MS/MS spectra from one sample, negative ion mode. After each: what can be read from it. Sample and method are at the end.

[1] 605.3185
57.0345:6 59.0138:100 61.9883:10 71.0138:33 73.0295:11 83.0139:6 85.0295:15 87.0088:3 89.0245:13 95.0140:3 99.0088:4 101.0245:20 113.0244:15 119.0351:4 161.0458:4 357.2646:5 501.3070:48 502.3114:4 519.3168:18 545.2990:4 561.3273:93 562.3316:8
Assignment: C29H49O13-; most likely C29H50O13 as [M-H]-. No structure assigned. Class: Prenol lipids. (p = 0.93). CE 27.5.
Annotated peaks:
  57.0345 C3H5O-
  59.0138 C2H3O2-
  71.0138 C3H3O2-
  73.0295 C3H5O2-
  83.0139 C4H3O2-
  85.0295 C4H5O2-
  89.0245 C3H5O3-
  101.0245 C4H5O3-
  113.0244 C5H5O3-
  119.0351 C4H7O4-
  501.3070 C26H45O9-

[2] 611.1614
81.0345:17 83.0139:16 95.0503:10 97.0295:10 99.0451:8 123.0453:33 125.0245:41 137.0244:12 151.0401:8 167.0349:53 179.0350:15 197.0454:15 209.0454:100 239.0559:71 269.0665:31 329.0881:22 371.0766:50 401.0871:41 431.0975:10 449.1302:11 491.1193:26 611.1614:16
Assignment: C27H31O16-; most likely C27H32O16 as [M-H]-. No structure assigned. (p = 0.99). CE 27.5.
Annotated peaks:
  81.0345 C5H5O-
  83.0139 C4H3O2-
  95.0503 C6H7O-
  97.0295 C5H5O2-
  99.0451 C5H7O2-
  123.0453 C7H7O2-
  125.0245 C6H5O3-
  137.0244 C7H5O3-
  151.0401 C8H7O3-
  167.0349 C8H7O4-
  179.0350 C9H7O4-
  197.0454 C9H9O5-
  209.0454 C10H9O5-
  329.0881 C14H17O9-
  449.1302 C18H25O13-
  611.1614 precursor

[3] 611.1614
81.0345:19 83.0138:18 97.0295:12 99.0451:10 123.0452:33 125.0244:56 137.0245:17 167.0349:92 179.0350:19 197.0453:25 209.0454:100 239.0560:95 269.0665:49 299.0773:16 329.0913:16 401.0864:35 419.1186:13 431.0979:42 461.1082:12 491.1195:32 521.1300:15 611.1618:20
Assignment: C27H31O16-; most likely C27H32O16 as [M-H]-. No structure assigned. (p = 0.98). CE 27.5.
Annotated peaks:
  81.0345 C5H5O-
  83.0138 C4H3O2-
  97.0295 C5H5O2-
  99.0451 C5H7O2-
  123.0452 C7H7O2-
  125.0244 C6H5O3-
  137.0245 C7H5O3-
  167.0349 C8H7O4-
  179.0350 C9H7O4-
  197.0453 C9H9O5-
  209.0454 C10H9O5-
  239.0560 C11H11O6-
  299.0773 C13H15O8-
  491.1195 C23H23O12-
  521.1300 C24H25O13- (C3H6O3 lost)
  611.1618 precursor

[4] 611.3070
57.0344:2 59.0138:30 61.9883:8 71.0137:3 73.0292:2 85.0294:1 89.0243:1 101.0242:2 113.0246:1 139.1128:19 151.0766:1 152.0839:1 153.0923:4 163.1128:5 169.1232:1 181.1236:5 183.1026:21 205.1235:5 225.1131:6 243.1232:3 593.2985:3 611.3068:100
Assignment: Ion formula C31H47O12-; adduct and structure open. (p = 0.92). CE 27.5.
Annotated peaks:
  57.0344 C3H5O-
  59.0138 C2H3O2-
  71.0137 C3H3O2-
  73.0292 C3H5O2-
  85.0294 C4H5O2-
  101.0242 C4H5O3-
  139.1128 C9H15O-
  153.0923 C9H13O2-
  163.1128 C11H15O-
  181.1236 C11H17O2-
  183.1026 C10H15O3-
  205.1235 C13H17O2-
  225.1131 C12H17O4-
  593.2985 C31H45O11- (H2O lost)
  611.3068 precursor

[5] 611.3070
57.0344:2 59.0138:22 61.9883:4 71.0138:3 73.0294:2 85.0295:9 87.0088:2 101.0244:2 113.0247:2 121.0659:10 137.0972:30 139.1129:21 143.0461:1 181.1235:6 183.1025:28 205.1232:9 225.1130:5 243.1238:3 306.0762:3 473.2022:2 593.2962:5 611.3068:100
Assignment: Ion formula C31H47O12-; adduct and structure open. (p = 0.92). CE 27.5.
Annotated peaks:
  57.0344 C3H5O-
  59.0138 C2H3O2-
  71.0138 C3H3O2-
  73.0294 C3H5O2-
  85.0295 C4H5O2-
  87.0088 C3H3O3-
  101.0244 C4H5O3-
  113.0247 C5H5O3-
  121.0659 C8H9O-
  137.0972 C9H13O-
  139.1129 C9H15O-
  181.1235 C11H17O2-
  183.1025 C10H15O3-
  205.1232 C13H17O2-
  225.1130 C12H17O4-
  243.1238 C12H19O5-
  611.3068 precursor

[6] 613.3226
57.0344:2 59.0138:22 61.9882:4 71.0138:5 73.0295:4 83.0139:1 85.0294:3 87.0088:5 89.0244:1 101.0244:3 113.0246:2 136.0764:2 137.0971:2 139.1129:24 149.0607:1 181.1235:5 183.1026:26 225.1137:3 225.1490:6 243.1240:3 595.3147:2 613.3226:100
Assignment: Ion formula C31H49O12-; adduct and structure open. (p = 0.96). CE 27.5.
Annotated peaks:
  57.0344 C3H5O-
  59.0138 C2H3O2-
  71.0138 C3H3O2-
  73.0295 C3H5O2-
  83.0139 C4H3O2-
  85.0294 C4H5O2-
  87.0088 C3H3O3-
  89.0244 C3H5O3-
  101.0244 C4H5O3-
  113.0246 C5H5O3-
  137.0971 C9H13O-
  139.1129 C9H15O-
  181.1235 C11H17O2-
  183.1026 C10H15O3-
  225.1137 C12H17O4-
  243.1240 C12H19O5-
  595.3147 C31H47O11- (H2O lost)
  613.3226 precursor

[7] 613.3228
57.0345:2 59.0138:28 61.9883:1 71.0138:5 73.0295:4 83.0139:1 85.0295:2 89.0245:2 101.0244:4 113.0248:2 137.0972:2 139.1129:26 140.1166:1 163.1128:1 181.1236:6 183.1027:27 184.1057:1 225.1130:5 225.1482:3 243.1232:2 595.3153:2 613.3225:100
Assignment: C31H49O12-; most likely C31H50O12 as [M-H]-. No structure assigned. (p = 0.92). CE 27.5.
Annotated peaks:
  57.0345 C3H5O-
  59.0138 C2H3O2-
  71.0138 C3H3O2-
  73.0295 C3H5O2-
  85.0295 C4H5O2-
  89.0245 C3H5O3-
  101.0244 C4H5O3-
  113.0248 C5H5O3-
  137.0972 C9H13O-
  139.1129 C9H15O-
  163.1128 C11H15O-
  181.1236 C11H17O2-
  183.1027 C10H15O3-
  225.1130 C12H17O4-
  595.3153 C31H47O11- (H2O lost)
  613.3225 precursor

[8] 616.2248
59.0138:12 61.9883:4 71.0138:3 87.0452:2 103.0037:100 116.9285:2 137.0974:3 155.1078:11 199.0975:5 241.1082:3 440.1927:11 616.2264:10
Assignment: The ion is best explained as C27H38NO15-. CE 27.5.
Annotated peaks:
  59.0138 C2H3O2-
  103.0037 C3H3O4-
  155.1078 C9H15O2-
  199.0975 C10H15O4-
  440.1927 C21H30NO9-
  616.2264 precursor

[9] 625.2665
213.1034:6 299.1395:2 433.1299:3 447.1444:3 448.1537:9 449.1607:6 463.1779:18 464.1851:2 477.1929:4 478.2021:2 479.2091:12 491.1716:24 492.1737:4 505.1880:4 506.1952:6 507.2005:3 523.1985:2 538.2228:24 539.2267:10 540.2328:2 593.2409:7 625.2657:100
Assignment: C35H37N4O7-; most likely C35H38N4O7 as [M-H]-. No structure assigned. (p = 0.94). CE 27.5.
Annotated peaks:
  213.1034 C13H13N2O-
  433.1299 C25H21O7-
  447.1444 C24H21N3O6-•
  448.1537 C24H22N3O6-
  464.1851 C25H26N3O6-
  477.1929 C28H29O7-
  491.1716 C26H25N3O7-•
  505.1880 C27H27N3O7-•
  506.1952 C27H28N3O7-
  538.2228 C31H30N4O5-•
  593.2409 C34H33N4O6- (CH4O lost)
  625.2657 precursor

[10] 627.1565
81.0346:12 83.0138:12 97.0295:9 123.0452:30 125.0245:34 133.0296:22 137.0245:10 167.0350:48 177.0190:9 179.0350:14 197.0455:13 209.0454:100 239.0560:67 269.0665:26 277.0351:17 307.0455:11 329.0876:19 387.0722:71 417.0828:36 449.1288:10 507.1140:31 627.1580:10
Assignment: C27H31O17-; most likely C27H32O17 as [M-H]-. No structure assigned. (p = 0.99). CE 27.5.
Annotated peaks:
  81.0346 C5H5O-
  83.0138 C4H3O2-
  97.0295 C5H5O2-
  123.0452 C7H7O2-
  125.0245 C6H5O3-
  133.0296 C8H5O2-
  137.0245 C7H5O3-
  167.0350 C8H7O4-
  177.0190 C9H5O4-
  179.0350 C9H7O4-
  197.0455 C9H9O5-
  209.0454 C10H9O5-
  239.0560 C11H11O6-
  387.0722 C19H15O9-
  417.0828 C20H17O10-
  627.1580 precursor

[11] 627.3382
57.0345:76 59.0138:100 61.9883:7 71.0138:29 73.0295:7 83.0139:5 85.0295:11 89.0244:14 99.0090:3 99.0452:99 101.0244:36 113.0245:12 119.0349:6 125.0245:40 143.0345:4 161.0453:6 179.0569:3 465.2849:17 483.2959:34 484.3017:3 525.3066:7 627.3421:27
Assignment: C32H51O12-; most likely C32H52O12 as [M-H]-. No structure assigned. (p = 0.99). CE 27.5.
Annotated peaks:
  57.0345 C3H5O-
  59.0138 C2H3O2-
  71.0138 C3H3O2-
  73.0295 C3H5O2-
  83.0139 C4H3O2-
  85.0295 C4H5O2-
  89.0244 C3H5O3-
  99.0452 C5H7O2-
  101.0244 C4H5O3-
  113.0245 C5H5O3-
  119.0349 C4H7O4-
  125.0245 C6H5O3-
  143.0345 C6H7O4-
  161.0453 C6H9O5-
  627.3421 precursor

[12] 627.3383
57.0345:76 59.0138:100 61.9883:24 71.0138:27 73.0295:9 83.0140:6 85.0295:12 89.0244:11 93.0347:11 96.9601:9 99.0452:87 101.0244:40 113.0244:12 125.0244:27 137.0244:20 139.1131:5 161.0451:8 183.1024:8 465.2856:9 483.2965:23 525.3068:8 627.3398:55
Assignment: Ion formula C32H51O12-; adduct and structure open. (p = 1.00). CE 27.5.
Annotated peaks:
  57.0345 C3H5O-
  59.0138 C2H3O2-
  71.0138 C3H3O2-
  73.0295 C3H5O2-
  83.0140 C4H3O2-
  85.0295 C4H5O2-
  89.0244 C3H5O3-
  93.0347 C6H5O-
  99.0452 C5H7O2-
  101.0244 C4H5O3-
  113.0244 C5H5O3-
  125.0244 C6H5O3-
  137.0244 C7H5O3-
  139.1131 C9H15O-
  183.1024 C10H15O3-
  483.2965 C26H43O8-
  627.3398 precursor

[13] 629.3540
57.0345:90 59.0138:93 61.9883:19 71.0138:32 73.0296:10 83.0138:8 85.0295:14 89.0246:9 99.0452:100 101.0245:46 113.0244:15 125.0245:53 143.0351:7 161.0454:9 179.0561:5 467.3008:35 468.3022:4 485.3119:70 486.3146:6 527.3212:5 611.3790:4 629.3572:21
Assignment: Ion formula C32H53O12-; adduct and structure open. (p = 0.99). CE 27.5.
Annotated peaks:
  57.0345 C3H5O-
  59.0138 C2H3O2-
  71.0138 C3H3O2-
  73.0296 C3H5O2-
  83.0138 C4H3O2-
  85.0295 C4H5O2-
  89.0246 C3H5O3-
  99.0452 C5H7O2-
  101.0245 C4H5O3-
  113.0244 C5H5O3-
  125.0245 C6H5O3-
  143.0351 C6H7O4-
  161.0454 C6H9O5-
  179.0561 C6H11O6-
  629.3572 precursor

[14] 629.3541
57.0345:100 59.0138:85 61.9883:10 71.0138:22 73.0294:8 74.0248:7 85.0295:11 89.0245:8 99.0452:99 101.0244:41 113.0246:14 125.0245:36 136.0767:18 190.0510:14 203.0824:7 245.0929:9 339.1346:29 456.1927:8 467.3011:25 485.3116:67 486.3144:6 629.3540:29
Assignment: C32H53O12-; most likely C32H54O12 as [M-H]-. No structure assigned. (p = 0.98). CE 27.5.
Annotated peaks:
  57.0345 C3H5O-
  59.0138 C2H3O2-
  71.0138 C3H3O2-
  73.0294 C3H5O2-
  85.0295 C4H5O2-
  89.0245 C3H5O3-
  99.0452 C5H7O2-
  101.0244 C4H5O3-
  113.0246 C5H5O3-
  125.0245 C6H5O3-
  629.3540 precursor

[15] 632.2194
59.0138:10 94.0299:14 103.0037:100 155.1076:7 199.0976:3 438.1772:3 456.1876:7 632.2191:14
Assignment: Precursor ion composition C27H38NO16-; no structure assigned. CE 27.5.
Annotated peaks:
  59.0138 C2H3O2-
  94.0299 C5H4NO-
  103.0037 C3H3O4-
  155.1076 C9H15O2-
  456.1876 C21H30NO10-
  632.2191 precursor

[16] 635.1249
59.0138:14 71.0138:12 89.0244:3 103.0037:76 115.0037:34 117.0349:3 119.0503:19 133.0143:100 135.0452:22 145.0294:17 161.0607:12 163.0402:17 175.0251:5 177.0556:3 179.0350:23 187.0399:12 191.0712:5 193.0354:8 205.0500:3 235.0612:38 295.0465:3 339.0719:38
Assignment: C28H27O17-; most likely C28H28O17 as [M-H]-. No structure assigned. (p = 0.99). CE 27.5.
Annotated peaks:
  59.0138 C2H3O2-
  71.0138 C3H3O2-
  103.0037 C3H3O4-
  115.0037 C4H3O4-
  119.0503 C8H7O-
  133.0143 C4H5O5-
  135.0452 C8H7O2-
  145.0294 C9H5O2-
  161.0607 C10H9O2-
  163.0402 C9H7O3-
  175.0251 C6H7O6-
  179.0350 C9H7O4-
  187.0399 C11H7O3-
  191.0712 C11H11O3-
  193.0354 C6H9O7-
  235.0612 C12H11O5-

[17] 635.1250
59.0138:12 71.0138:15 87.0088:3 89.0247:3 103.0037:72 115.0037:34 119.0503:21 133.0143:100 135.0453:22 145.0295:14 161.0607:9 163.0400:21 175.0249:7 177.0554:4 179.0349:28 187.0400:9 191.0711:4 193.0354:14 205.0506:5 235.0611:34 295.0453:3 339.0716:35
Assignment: C28H27O17-; most likely C28H28O17 as [M-H]-. No structure assigned. Class: Organooxygen compounds. (p = 0.99). CE 27.5.
Annotated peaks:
  59.0138 C2H3O2-
  71.0138 C3H3O2-
  103.0037 C3H3O4-
  115.0037 C4H3O4-
  119.0503 C8H7O-
  133.0143 C4H5O5-
  135.0453 C8H7O2-
  145.0295 C9H5O2-
  161.0607 C10H9O2-
  163.0400 C9H7O3-
  175.0249 C6H7O6-
  179.0349 C9H7O4-
  187.0400 C11H7O3-
  191.0711 C11H11O3-
  193.0354 C6H9O7-
  205.0506 C11H9O4-
  235.0611 C12H11O5-

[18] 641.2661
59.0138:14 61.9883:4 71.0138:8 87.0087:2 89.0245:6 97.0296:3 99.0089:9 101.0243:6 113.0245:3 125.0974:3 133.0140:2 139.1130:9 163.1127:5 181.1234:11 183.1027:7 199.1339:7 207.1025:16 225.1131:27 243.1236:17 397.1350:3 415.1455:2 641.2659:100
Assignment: Ion formula C27H45O17-; adduct and structure open. (p = 0.99). CE 27.5.
Annotated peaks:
  59.0138 C2H3O2-
  71.0138 C3H3O2-
  87.0087 C3H3O3-
  89.0245 C3H5O3-
  97.0296 C5H5O2-
  99.0089 C4H3O3-
  101.0243 C4H5O3-
  113.0245 C5H5O3-
  125.0974 C8H13O-
  133.0140 C4H5O5-
  139.1130 C9H15O-
  163.1127 C11H15O-
  181.1234 C11H17O2-
  183.1027 C10H15O3-
  199.1339 C11H19O3-
  207.1025 C12H15O3-
  225.1131 C12H17O4-
  243.1236 C12H19O5-
  641.2659 precursor

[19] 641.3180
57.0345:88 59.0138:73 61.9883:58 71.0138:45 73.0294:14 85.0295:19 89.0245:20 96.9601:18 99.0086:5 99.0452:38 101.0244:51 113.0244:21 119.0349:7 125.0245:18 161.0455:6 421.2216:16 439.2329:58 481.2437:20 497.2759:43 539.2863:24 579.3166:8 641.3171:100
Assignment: Ion formula C32H49O13-; adduct and structure open. (p = 1.00). CE 27.5.
Annotated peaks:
  57.0345 C3H5O-
  59.0138 C2H3O2-
  71.0138 C3H3O2-
  73.0294 C3H5O2-
  85.0295 C4H5O2-
  89.0245 C3H5O3-
  99.0086 C4H3O3-
  99.0452 C5H7O2-
  101.0244 C4H5O3-
  113.0244 C5H5O3-
  119.0349 C4H7O4-
  125.0245 C6H5O3-
  161.0455 C6H9O5-
  497.2759 C26H41O9-
  539.2863 C28H43O10-
  641.3171 precursor

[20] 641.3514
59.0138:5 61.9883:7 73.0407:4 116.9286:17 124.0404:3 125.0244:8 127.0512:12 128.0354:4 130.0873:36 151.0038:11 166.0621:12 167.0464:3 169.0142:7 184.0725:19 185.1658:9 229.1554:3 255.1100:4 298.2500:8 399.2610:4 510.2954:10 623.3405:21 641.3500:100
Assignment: Ion formula C29H49N6O10-; adduct and structure open. Class: Carboxylic acids and derivatives. (p = 1.00). CE 27.5.
Annotated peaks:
  59.0138 C2H3O2-
  73.0407 C2H5N2O-
  124.0404 C6H6NO2-
  125.0244 C6H5O3-
  127.0512 C5H7N2O2-
  128.0354 C5H6NO3-
  130.0873 C6H12NO2-
  166.0621 C7H8N3O2-
  167.0464 C7H7N2O3-
  169.0142 C7H5O5-
  184.0725 C7H10N3O3-
  185.1658 C10H21N2O-
  399.2610 C18H39O9-
  510.2954 C24H40N5O7-
  641.3500 precursor

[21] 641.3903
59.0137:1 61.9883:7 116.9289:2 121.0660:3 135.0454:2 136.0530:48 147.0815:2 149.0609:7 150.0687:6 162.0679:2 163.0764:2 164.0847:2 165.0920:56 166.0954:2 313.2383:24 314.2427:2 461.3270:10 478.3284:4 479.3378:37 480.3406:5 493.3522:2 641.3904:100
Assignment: Ion formula C34H57O11-; adduct and structure open. (p = 0.99). CE 27.5.
Annotated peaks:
  121.0660 C8H9O-
  136.0530 C8H8O2-•
  149.0609 C9H9O2-
  150.0687 C9H10O2-•
  165.0920 C10H13O2-
  479.3378 C28H47O6-
  641.3904 precursor

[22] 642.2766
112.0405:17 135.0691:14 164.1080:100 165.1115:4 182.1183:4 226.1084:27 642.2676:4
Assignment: Formula C30H36F3N9O4 ([M-H]-), rings plus double bonds: 16. No structure assigned. CE 27.5.
Annotated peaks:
  112.0405 C5H6NO2-

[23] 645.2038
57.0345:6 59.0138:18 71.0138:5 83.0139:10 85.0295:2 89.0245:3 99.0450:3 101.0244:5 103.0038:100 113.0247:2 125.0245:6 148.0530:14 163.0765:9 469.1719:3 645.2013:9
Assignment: C28H37O17-; most likely C28H38O17 as [M-H]-. No structure assigned. (p = 0.99). CE 27.5.
Annotated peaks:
  57.0345 C3H5O-
  59.0138 C2H3O2-
  71.0138 C3H3O2-
  83.0139 C4H3O2-
  101.0244 C4H5O3-
  103.0038 C3H3O4-
  125.0245 C6H5O3-
  148.0530 C9H8O2-•
  163.0765 C10H11O2-
  645.2013 precursor

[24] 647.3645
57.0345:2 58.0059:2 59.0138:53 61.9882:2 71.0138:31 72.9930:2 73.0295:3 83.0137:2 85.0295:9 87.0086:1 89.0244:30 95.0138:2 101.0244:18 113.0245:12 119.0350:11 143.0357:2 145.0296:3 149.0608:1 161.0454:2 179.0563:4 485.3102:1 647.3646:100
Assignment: C32H55O13-; most likely C32H56O13 as [M-H]-. No structure assigned. Class: Prenol lipids. (p = 0.93). CE 27.5.
Annotated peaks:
  59.0138 C2H3O2-
  71.0138 C3H3O2-
  72.9930 C2HO3-
  73.0295 C3H5O2-
  83.0137 C4H3O2-
  85.0295 C4H5O2-
  89.0244 C3H5O3-
  95.0138 C5H3O2-
  101.0244 C4H5O3-
  113.0245 C5H5O3-
  119.0350 C4H7O4-
  145.0296 C9H5O2-
  179.0563 C6H11O6-
  647.3646 precursor

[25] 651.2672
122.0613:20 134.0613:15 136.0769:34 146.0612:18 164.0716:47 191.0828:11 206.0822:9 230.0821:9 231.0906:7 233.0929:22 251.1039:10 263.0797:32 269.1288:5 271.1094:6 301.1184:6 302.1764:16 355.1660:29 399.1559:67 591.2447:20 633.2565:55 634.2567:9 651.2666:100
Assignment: Formula only (level 4): ion C32H34F3N8O4-; adduct uncertain. CE 27.5.
Annotated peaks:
  122.0613 C7H8NO-
  134.0613 C8H8NO-
  136.0769 C8H10NO-
  146.0612 C9H8NO-
  191.0828 C10H11N2O2-
  231.0906 C8H12FN4O3-
  263.0797 C11H11N4O4-
  591.2447 C30H31F2N7O4-•
  633.2565 C32H32F3N8O3- (H2O lost)
  651.2666 precursor

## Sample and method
Source given for the study: Sedum alfredii
Instrument: Q Exactive
Data set: Reference metabolome of Sedum alfredii, several tissues, redundant spectra removed
